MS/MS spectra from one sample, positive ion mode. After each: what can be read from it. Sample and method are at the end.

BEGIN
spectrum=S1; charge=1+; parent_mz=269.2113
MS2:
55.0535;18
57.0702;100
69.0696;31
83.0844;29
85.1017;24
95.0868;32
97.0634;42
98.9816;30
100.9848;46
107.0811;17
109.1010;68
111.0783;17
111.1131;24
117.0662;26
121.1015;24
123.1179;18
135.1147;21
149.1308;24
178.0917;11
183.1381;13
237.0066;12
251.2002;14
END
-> Ion formula C16H29O3+; adduct and structure open. (p = 0.96). Retention time: 15.7 min.
Peak assignments: 55.0535 = C4H7+ | 57.0702 = C4H9+ | 69.0696 = C5H9+ | 85.1017 = C6H13+ | 95.0868 = C7H11+ | 109.1010 = C8H13+ | 121.1015 = C9H13+ | 123.1179 = C9H15+ | 183.1381 = C11H19O2+ loss of C5H10O | 251.2002 = C16H27O2+ loss of H2O

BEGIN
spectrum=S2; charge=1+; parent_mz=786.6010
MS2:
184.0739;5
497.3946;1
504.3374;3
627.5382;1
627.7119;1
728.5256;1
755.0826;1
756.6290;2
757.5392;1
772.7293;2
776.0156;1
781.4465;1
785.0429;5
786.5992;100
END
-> PC 36:2, C44H84NO8P, [M+H]+; phosphatidylcholine by its class-specific fragments. Sum composition; the individual chains are not resolved. Retention time: 15.9 min.
Peak assignments: 184.0739 = C5H15NO4P+ | 627.5382 = C41H71O4+ | 728.5256 = C40H75NO8P+ loss of C4H10 | 786.5992 = precursor

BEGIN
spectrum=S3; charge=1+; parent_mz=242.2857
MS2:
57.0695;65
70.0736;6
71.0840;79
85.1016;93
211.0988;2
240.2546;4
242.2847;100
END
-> Ion formula C16H36N+; adduct and structure open. Class: Organonitrogen compounds. (p = 1.00). Retention time: 15.9 min.
Peak assignments: 57.0695 = C4H9+ | 85.1016 = C6H13+ | 242.2847 = precursor

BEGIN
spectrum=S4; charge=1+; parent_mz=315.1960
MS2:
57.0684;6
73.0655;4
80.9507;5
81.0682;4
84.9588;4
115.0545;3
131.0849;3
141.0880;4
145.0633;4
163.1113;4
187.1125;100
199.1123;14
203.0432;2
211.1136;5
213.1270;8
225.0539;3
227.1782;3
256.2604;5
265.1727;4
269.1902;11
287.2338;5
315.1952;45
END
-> Tentative: 1,4a-dimethyl-9-oxo-7-propan-2-yl-3,4,10,10a-tetrahydro-2H-phenanthrene-1-carboxylic acid (C20H26O3, [M+H]+), CC(C)c1ccc2c(c1)C(=O)CC1C(C)(C(=O)O)CCCC21C, or a close isomer. Class: Lipids and lipid-like molecules / Prenol lipids. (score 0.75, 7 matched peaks). Retention time: 16.0 min.
Peak assignments: 131.0849 = C10H11+ | 187.1125 = C13H15O+ | 199.1123 = C14H15O+ | 213.1270 = C15H17O+ | 269.1902 = C19H25O+ loss of CH2O2 | 315.1952 = precursor

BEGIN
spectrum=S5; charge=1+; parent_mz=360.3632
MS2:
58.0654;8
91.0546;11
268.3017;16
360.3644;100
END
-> Cetalkonium, CCCCCCCCCCCCCCCC[N+](C)(C)Cc1ccccc1 or a close isomer (C25H46N, [M]+). Class: Benzene and substituted derivatives. (p = 0.97). Retention time: 16.0 min.
Peak assignments: 58.0654 = C3H8N+ | 91.0546 = C7H7+ | 268.3017 = C18H38N+ loss of C7H8 | 360.3644 = precursor
Candidates for C25H46N [M]+, with the chance of each: Cetalkonium, CCCCCCCCCCCCCCCC[N+](C)(C)Cc1ccccc1, p=97% | not listed, p=3%

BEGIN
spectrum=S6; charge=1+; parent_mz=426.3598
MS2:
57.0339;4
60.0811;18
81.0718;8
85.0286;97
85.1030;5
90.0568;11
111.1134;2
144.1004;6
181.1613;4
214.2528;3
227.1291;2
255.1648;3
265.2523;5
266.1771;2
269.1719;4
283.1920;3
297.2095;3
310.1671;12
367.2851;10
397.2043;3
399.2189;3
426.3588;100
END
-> Lipid: CAR 18:1 (C25H47NO4, [M+H]+). The chain is known only by its carbons and double bonds. Retention time: 16.2 min.
Peak assignments: 57.0339 = C3H5O+ | 60.0811 = C3H10N+ | 85.0286 = C4H5O2+ | 265.2523 = C18H33O+ | 367.2851 = C22H39O4+ loss of C3H9N | 426.3588 = precursor

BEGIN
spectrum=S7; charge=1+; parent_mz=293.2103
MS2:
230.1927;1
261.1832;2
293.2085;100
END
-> Ion formula C16H30NaO3+; adduct and structure open. This ion alone may not settle the call. (p = 0.90). Retention time: 16.3 min.
Peak assignments: 261.1832 = C15H26NaO2+ loss of CH4O | 293.2085 = precursor

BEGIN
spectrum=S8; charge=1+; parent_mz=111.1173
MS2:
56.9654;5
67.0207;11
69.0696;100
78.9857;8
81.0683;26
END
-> Ion formula C8H15+; adduct and structure open. (p = 0.98). Retention time: 16.4 min.
Peak assignments: 69.0696 = C5H9+ loss of C3H6

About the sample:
Sample origin: Mus musculus
Mass spectrometer: 6545 Q-TOF LC/MS
Study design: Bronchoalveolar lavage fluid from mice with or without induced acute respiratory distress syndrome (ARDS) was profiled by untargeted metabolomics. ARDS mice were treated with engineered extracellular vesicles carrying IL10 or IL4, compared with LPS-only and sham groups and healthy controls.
Preparation in this study: BALF extracted with chloroform-methanol-water (1:3:1); LC-MS/MS on Agilent 6545 Q-TOF, Poroshell 120 SB-C18 column (2.1x100 mm, 2.7 um), positive mode.
Run details: health: healthy; treatment: untreated; extract: chloroform-methanol-water (1:3:1); latitude and longitude as deposited: 40.00 N, 83.02 W; material: bronchoalveolar lavage fluid
Data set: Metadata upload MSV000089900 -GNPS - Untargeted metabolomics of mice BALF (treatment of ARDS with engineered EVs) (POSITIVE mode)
